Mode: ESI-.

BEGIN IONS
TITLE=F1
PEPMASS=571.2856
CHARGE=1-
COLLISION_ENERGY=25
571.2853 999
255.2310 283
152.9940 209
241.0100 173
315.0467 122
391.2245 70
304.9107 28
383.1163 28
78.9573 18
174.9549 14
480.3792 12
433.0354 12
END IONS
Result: Lipid: LPI 16:0 (C25H49O12P, [M-H]-). RT 1.9 min.
Fragment ions: m/z 152.9940 C3H6O5P-; m/z 241.0100 C6H10O8P-; m/z 255.2310 C16H31O2-; m/z 315.0467 C9H16O10P-; m/z 571.2853 C25H48O12P- precursor

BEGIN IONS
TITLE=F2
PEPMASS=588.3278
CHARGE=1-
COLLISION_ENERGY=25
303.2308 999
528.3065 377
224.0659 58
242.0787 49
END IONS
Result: LPC 20:4, C28H50NO7P, [M+HCOO]-; lysophosphatidylcholine by its class-specific fragments. RT 1.9 min.
Fragment ions: m/z 242.0787 C7H17NO6P-; m/z 303.2308 C20H31O2-; m/z 528.3065 C27H47NO7P- (loss of C2H4O2)

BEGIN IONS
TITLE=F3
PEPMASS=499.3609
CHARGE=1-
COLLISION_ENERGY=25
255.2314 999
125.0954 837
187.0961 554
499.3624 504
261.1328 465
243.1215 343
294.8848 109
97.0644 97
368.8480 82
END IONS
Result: The ion is C28H51O7-. Likely class: Glycerolipids. RT 1.9 min.
Fragment ions: m/z 97.0644 C6H9O-; m/z 125.0954 C8H13O-; m/z 187.0961 C9H15O4-; m/z 243.1215 C12H19O5-; m/z 255.2314 C16H31O2-; m/z 261.1328 C12H21O6-; m/z 499.3624 C28H51O7- precursor

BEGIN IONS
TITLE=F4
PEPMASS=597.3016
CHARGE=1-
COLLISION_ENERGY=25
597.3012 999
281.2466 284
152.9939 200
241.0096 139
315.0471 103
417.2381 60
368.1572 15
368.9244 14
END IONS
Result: lysophosphatidylinositol; LPI 18:1; C27H51O12P; [M-H]-. RT 1.9 min.
Fragment ions: m/z 152.9939 C3H6O5P-; m/z 241.0096 C6H10O8P-; m/z 281.2466 C18H33O2-; m/z 315.0471 C9H16O10P-; m/z 417.2381 C21H38O6P- (loss of C6H12O6); m/z 597.3012 C27H50O12P- precursor

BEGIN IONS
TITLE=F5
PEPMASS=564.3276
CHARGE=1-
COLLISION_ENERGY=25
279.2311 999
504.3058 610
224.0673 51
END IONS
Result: Lipid: LPC 18:2 (C26H50NO7P, [M+HCOO]-). The chain is known only by its carbons and double bonds. RT 1.9 min.
Fragment ions: m/z 224.0673 C7H15NO5P-; m/z 279.2311 C18H31O2-; m/z 504.3058 C25H47NO7P- (loss of C2H4O2)

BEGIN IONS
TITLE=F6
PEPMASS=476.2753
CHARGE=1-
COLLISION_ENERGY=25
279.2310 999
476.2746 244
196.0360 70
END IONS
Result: lysophosphatidylethanolamine; LPE 18:2; C23H44NO7P; [M-H]-. RT 1.9 min.
Fragment ions: m/z 196.0360 C5H11NO5P-; m/z 279.2310 C18H31O2- (loss of C5H12NO5P); m/z 476.2746 C23H43NO7P- precursor

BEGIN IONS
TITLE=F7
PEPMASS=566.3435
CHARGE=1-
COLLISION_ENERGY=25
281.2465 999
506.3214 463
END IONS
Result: lysophosphatidylcholine; LPC 18:1; C26H52NO7P; [M+HCOO]-. RT 2.0 min.
Fragment ions: m/z 281.2465 C18H33O2-; m/z 506.3214 C25H49NO7P- (loss of C2H4O2)

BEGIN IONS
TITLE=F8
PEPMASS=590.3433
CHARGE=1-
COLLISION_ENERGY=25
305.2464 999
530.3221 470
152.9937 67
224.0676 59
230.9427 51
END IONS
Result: [M+HCOO]- of LPC 20:3, C28H52NO7P (rule-based lipid annotation). RT 2.0 min.
Fragment ions: m/z 152.9937 C3H6O5P-; m/z 224.0676 C7H15NO5P-; m/z 305.2464 C20H33O2-; m/z 530.3221 C27H49NO7P- (loss of C2H4O2)

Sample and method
Sample origin: Mus musculus
MS platform: Thermo Q Exactive Plus Orbitrap
Sample metadata: time: 16 weeks; treatment: normal diet; material: liver; method: negative mode, reversed phase C18; genotype: LBP overexpression knock-in (LBP KI/KI); chromatography: Reversed phase; ACQUITY UPLC CSH C18 (100 x 2.1mm,1.7um)
Title: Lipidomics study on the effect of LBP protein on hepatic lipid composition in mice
